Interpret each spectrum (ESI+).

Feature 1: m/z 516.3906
Dominant (>30%) | 89.0605,104.1077,499.3651 [C28H51O7+]
Intermediate (10-30%) | 57.0709 [C4H9+],71.0865 [C5H11+],85.1020 [C6H13+],86.0973,121.0654 [C8H9O+],133.0865,355.2848 [C21H39O4+],359.2082 [C18H31O7+]
Minor (<10%) | 59.0612,60.0818,91.9322,93.0704 [C7H9+],105.1108,127.1123 [C8H15O+],147.0806 [C10H11O+],165.0908 [C10H13O2+],177.1128,184.0740,198.9685,261.2223 [C18H29O+],305.2488,327.2540 [C19H35O4+],478.3318,500.3684,516.3919 [C28H54NO7+ precursor]
Interpretation: The ion is C28H54NO7+. Estimated probability 0.99. It comes off at 3.8 min.

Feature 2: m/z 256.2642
Dominant (>30%) | 256.2641 [C16H34NO+ precursor]
Intermediate (10-30%) | 88.0765 [C4H10NO+]
Minor (<10%) | 57.0708 [C4H9+],59.0612,69.0707 [C5H9+],70.0660 [C4H8N+],71.0863 [C5H11+],89.0605,91.9297,95.0498,102.0919 [C5H12NO+],113.9029,116.1443 [C7H18N+],141.0004,142.0043,158.0267,159.0314,196.1705
Interpretation: C16H34NO+; most likely C16H33NO as [M+H]+. No structure assigned. Estimated probability 0.98. It comes off at 2.7 min.
Candidates for C16H33NO [M+H]+, with the chance of each: 4-Dodecylmorpholine, CCCCCCCCCCCCN1CCOCC1: 0.26 | something else: 0.74

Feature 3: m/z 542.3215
Dominant (>30%) | 104.1077 [C5H14NO+],483.2498 [C23H41NaO7P+],542.3237 [C26H50NNaO7P+ precursor]
Intermediate (10-30%) | 86.0973 [C5H12N+],146.9823 [C2H5NaO4P+]
Minor (<10%) | 95.0861 [C7H11+],337.2743,484.2534
Interpretation: The ion is C26H50NNaO7P+. Class: Glycerophospholipids. Estimated probability 0.99. It comes off at 3.3 min.

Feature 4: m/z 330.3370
Dominant (>30%) | 330.3373 [C20H44NO2+ precursor]
Intermediate (10-30%) | 88.0765 [C4H10NO+]
Minor (<10%) | 57.0708 [C4H9+],70.0660 [C4H8N+],71.0864 [C5H11+],85.1019 [C6H13+],91.9327,102.0921 [C5H12NO+],106.0869 [C4H12NO2+],286.3122 [C18H40NO+],312.3270 [C20H42NO+],313.3287
Interpretation: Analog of Lauryldiethanolamine (CCCCCCCCCCCCN(CCO)CCO); mass difference +56.0626, +C4H8. Ion C20H44NO2+, neutral C20H43NO2. Suggests C4H8 more (longer chain). Treat the relationship as a lead only. It comes off at 3.8 min.

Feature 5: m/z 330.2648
Dominant (>30%) | 85.0292 [C4H5O2+],99.0448 [C5H7O2+],330.2648 [C18H36NO4+ precursor]
Intermediate (10-30%) | 59.0613,75.0449 [C3H7O2+]
Minor (<10%) | 60.0817 [C3H10N+],71.0862 [C5H11+],85.1017 [C6H13+],86.0324,88.1128 [C5H14N+],98.9848,271.1919 [C15H27O4+]
Interpretation: Fragments are those of a acylcarnitine. Mass fits CAR 11:0, C18H35NO4, as [M+H]+. The spectrum gives chain length, not branching or attachment site. It comes off at 2.0 min.

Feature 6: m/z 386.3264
Dominant (>30%) | 59.0614,85.0293 [C4H5O2+],99.0448 [C5H7O2+],386.3270 [C22H44NO4+ precursor]
Intermediate (10-30%) | 119.0493 [C8H7O+]
Minor (<10%) | 57.0708 [C4H9+],60.0816 [C3H10N+],71.0498 [C4H7O+],71.0864 [C5H11+],88.1127 [C5H14N+],91.9305,101.0606 [C5H9O2+],111.0443 [C6H7O2+],327.2539 [C19H35O4+]
Interpretation: Lipid: CAR 15:0 (C22H43NO4, [M+H]+). Branching and the place of the chain on the backbone are not determined. It comes off at 3.2 min.

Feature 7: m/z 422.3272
Dominant (>30%) | 59.0614,85.0293 [C4H5O2+],422.3276 [C25H44NO4+ precursor]
Intermediate (10-30%) | 60.0818 [C3H10N+],67.0550 [C5H7+],81.0708 [C6H9+],91.9333,95.0862 [C7H11+],109.1018 [C8H13+]
Minor (<10%) | 88.1129 [C5H14N+],89.0606,91.9272,93.0706 [C7H9+],144.1022 [C7H14NO2+]
Interpretation: The ion is C25H44NO4+. Class: Fatty Acyls. Estimated probability 1.00. It comes off at 2.8 min.

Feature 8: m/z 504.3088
Dominant (>30%) | 363.2903 [C23H39O3+]
Intermediate (10-30%) | 59.0614,67.0552 [C5H7+],79.0551 [C6H7+],81.0708 [C6H9+],89.0605,93.0708 [C7H9+],95.0862 [C7H11+],121.1017 [C9H13+],364.2941,486.3535
Minor (<10%) | 69.0707 [C5H9+],71.0863 [C5H11+],83.0861 [C6H11+],91.0548 [C7H7+],91.9324,102.1283 [C6H16N+],105.0707 [C8H9+],107.0864 [C8H11+],109.1018 [C8H13+],119.0863 [C9H11+],121.0653 [C8H9O+],122.0686,129.0550 [C6H9O3+],133.0866,135.1173 [C10H15+],159.1173 [C12H15+],360.2106,487.3547
Interpretation: Fragments are those of a lysophosphatidylethanolamine. Mass fits LPE 20:3, C25H46NO7P, as [M+H]+. It comes off at 3.6 min.

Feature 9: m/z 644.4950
Dominant (>30%) | 89.0606 [C4H9O2+],133.0865 [C6H13O3+]
Intermediate (10-30%) | 57.0707 [C4H9+],59.0613,71.0864 [C5H11+],91.9311,177.1127 [C8H17O4+],627.4693 [C32H67O11+],644.4937 [C32H70NO11+ precursor]
Minor (<10%) | 73.0655 [C4H9O+],85.1019 [C6H13+],85.9259,102.1281,116.1440,146.9827,184.0737,301.2767 [C18H37O3+],491.6542,518.3226,628.4648 [C31H66NO11+]
Interpretation: The ion is C32H70NO11+. Class: Organooxygen compounds. Estimated probability 0.99. It comes off at 3.7 min.

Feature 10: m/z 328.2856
Dominant (>30%) | 310.2748 [C19H36NO2+],328.2868 [C19H38NO3+ precursor]
Intermediate (10-30%) | 59.0612,60.0453 [C2H6NO+],72.0452 [C3H6NO+],74.0608 [C3H8NO+],81.0707 [C6H9+],94.0658 [C6H8N+],112.0765 [C6H10NO+],292.2650 [C19H34NO+],311.2784
Minor (<10%) | 57.0707 [C4H9+],67.0550 [C5H7+],69.0706 [C5H9+],91.9290,93.0704 [C7H9+],95.0865 [C7H11+],109.1018 [C8H13+],129.0185,262.2534 [C18H32N+],264.2696 [C18H34N+]
Interpretation: C19H38NO3+; most likely C19H37NO3 as [M+H]+. No structure assigned. Estimated probability 0.82. It comes off at 2.7 min.

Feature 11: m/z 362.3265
Dominant (>30%) | 300.2907 [C18H38NO2+],362.3275 [C20H44NO4+ precursor]
Intermediate (10-30%) | 256.2642 [C16H34NO+]
Minor (<10%) | 57.0708 [C4H9+],70.0661 [C4H8N+],71.0866 [C5H11+],84.0815 [C5H10N+],86.0971 [C5H12N+],88.0765 [C4H10NO+],102.0921 [C5H12NO+],132.1025 [C6H14NO2+],146.1182 [C7H16NO2+],212.2380 [C14H30N+],257.2679,301.2940,344.3169 [C20H42NO3+]
Interpretation: The ion is C20H44NO4+. Class: Organonitrogen compounds. Estimated probability 1.00. It comes off at 2.3 min.

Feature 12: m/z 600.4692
Dominant (>30%) | 89.0606 [C4H9O2+],104.1077
Intermediate (10-30%) | 57.0710 [C4H9+],59.0613,71.0866 [C5H11+],85.1021 [C6H13+],105.1107,133.0866 [C6H13O3+],600.4716 [C30H66NO10+ precursor]
Minor (<10%) | 177.1128 [C8H17O4+],518.3234,583.4396,584.4470
Interpretation: The ion is C30H66NO10+. Class: Organooxygen compounds. Estimated probability 1.00. It comes off at 3.8 min.

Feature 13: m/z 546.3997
Dominant (>30%) | 71.0864 [C5H11+],89.0605,121.0654 [C8H9O+],133.0864,184.0740,529.3756 [C29H53O8+]
Intermediate (10-30%) | 57.0709 [C4H9+],59.0613,85.1021 [C6H13+],147.0811 [C10H11O+],165.0914 [C10H13O2+],177.1126,247.2064 [C17H27O+],291.2327 [C19H31O2+],403.2337 [C20H35O8+],530.3781,546.4044 [C29H56NO8+ precursor]
Minor (<10%) | 86.0973,87.0449 [C4H7O2+],91.0551 [C7H7+],93.0704 [C7H9+],125.0004,135.0808 [C9H11O+],149.0967 [C10H13O+],209.1174 [C12H17O3+],335.2591
Interpretation: Formula only (level 4): ion C29H56NO8+; adduct uncertain. It comes off at 3.4 min.

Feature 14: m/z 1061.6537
Dominant (>30%) | 104.1077 [C5H14NO+],483.2496,542.3233,1061.6567 [C52H100N2NaO14P2+ precursor]
Intermediate (10-30%) | 86.0972 [C5H12N+],146.9821,543.3259
Minor (<10%) | 91.9320,337.2747,484.2548
Interpretation: The ion is C52H100N2NaO14P2+. Class: Glycerophospholipids. Estimated probability 0.91. It comes off at 3.3 min.

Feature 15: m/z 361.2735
Dominant (>30%) | 67.0551 [C5H7+],69.0707 [C5H9+],79.0551 [C6H7+],81.0707 [C6H9+],91.0551 [C7H7+],93.0706 [C7H9+],95.0861 [C7H11+],105.0705 [C8H9+],117.0705 [C9H9+],119.0859 [C9H11+],131.0860 [C10H11+],133.1016 [C10H13+],361.2750 [C23H37O3+ precursor]
Intermediate (10-30%) | 55.0187 [C3H3O+],55.0551 [C4H7+],57.0343 [C3H5O+],91.9322,107.0860 [C8H11+],121.1019 [C9H13+],129.0189,129.0550 [C6H9O3+],129.0704 [C10H9+],145.1018 [C11H13+],203.1799 [C15H23+]
Minor (<10%) | 59.0614,83.0863 [C6H11+],97.0656 [C6H9O+],109.1018 [C8H13+],135.1169 [C10H15+],143.0862 [C11H11+],147.1174 [C11H15+],157.1015 [C12H13+],161.1337 [C12H17+],171.1178 [C13H15+],173.1334 [C13H17+],185.1335 [C14H17+]
Interpretation: The ion is C23H37O3+. Estimated probability 1.00. It comes off at 3.1 min.

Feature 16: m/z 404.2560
Dominant (>30%) | 89.0605,155.0263 [C8H8ClO+],261.0897 [C12H18ClO4+]
Intermediate (10-30%) | 57.0709 [C4H9+],71.0865 [C5H11+],85.1021 [C6H13+],129.0188 [C5H5O4+],133.0860,281.1679,387.2308 [C21H36ClO4+]
Minor (<10%) | 91.9319,139.0028,157.0135,185.0815 [C9H13O4+],199.0531 [C10H12ClO2+],262.0928
Interpretation: C21H39ClNO4+; most likely C21H35ClO4 as [M+NH4]+. No structure assigned. Estimated probability 0.93. It comes off at 3.9 min.
Candidates for C21H35ClO4 [M+NH4]+, with the chance of each: 2-[2-[2-(2-chloro-4-nonylphenoxy)ethoxy]ethoxy]ethanol, CCCCCCCCCc1ccc(OCCOCCOCCO)c(Cl)c1: 0.08 | CCCCCCC(C)(C)c1ccc(OCCOCCOCCO)c(Cl)c1 (in silico): 0.08 | something else: 0.84

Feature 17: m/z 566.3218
Dominant (>30%) | 86.0972 [C5H12N+],104.1077 [C5H14NO+],146.9821 [C2H5NaO4P+],507.2498 [C25H41NaO7P+],566.3243 [C28H50NNaO7P+ precursor]
Intermediate (10-30%) | 67.0551 [C5H7+],91.0550 [C7H7+],119.0862 [C9H11+],383.2563,508.2542
Minor (<10%) | 59.0614,62.9255,69.0707 [C5H9+],71.0739,79.0551 [C6H7+],81.0708 [C6H9+],93.0706 [C7H9+],95.0862 [C7H11+],102.1284 [C6H16N+],105.0705 [C8H9+],107.0862 [C8H11+],121.1016 [C9H13+],129.0549 [C6H9O3+],133.1016 [C10H13+],184.0741,203.1800,361.2735
Interpretation: The ion is C28H50NNaO7P+. Class: Glycerophospholipids. Estimated probability 0.98. It comes off at 3.1 min.

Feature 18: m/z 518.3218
Dominant (>30%) | 86.0972 [C5H12N+],146.9822 [C2H5NaO4P+],313.2744 [C19H37O3+],459.2494 [C21H41NaO7P+],518.3235 [C24H50NNaO7P+ precursor]
Intermediate (10-30%) | 57.0709 [C4H9+],71.0864 [C5H11+],85.1020 [C6H13+],95.0863 [C7H11+]
Minor (<10%) | 59.0614,81.0707 [C6H9+],83.0863 [C6H11+],104.1077 [C5H14NO+],109.1018 [C8H13+],119.0860 [C9H11+],314.2779,460.2524
Interpretation: The ion is C24H50NNaO7P+. Estimated probability 1.00. It comes off at 3.6 min.

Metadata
Species: Homo sapiens
MS platform: Q-Exactive
Preparation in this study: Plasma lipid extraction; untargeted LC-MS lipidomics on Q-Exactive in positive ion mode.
Sample metadata: clinical group: normal control; method: positive mode LC-MS, Q-Exactive; material: plasma
Dataset: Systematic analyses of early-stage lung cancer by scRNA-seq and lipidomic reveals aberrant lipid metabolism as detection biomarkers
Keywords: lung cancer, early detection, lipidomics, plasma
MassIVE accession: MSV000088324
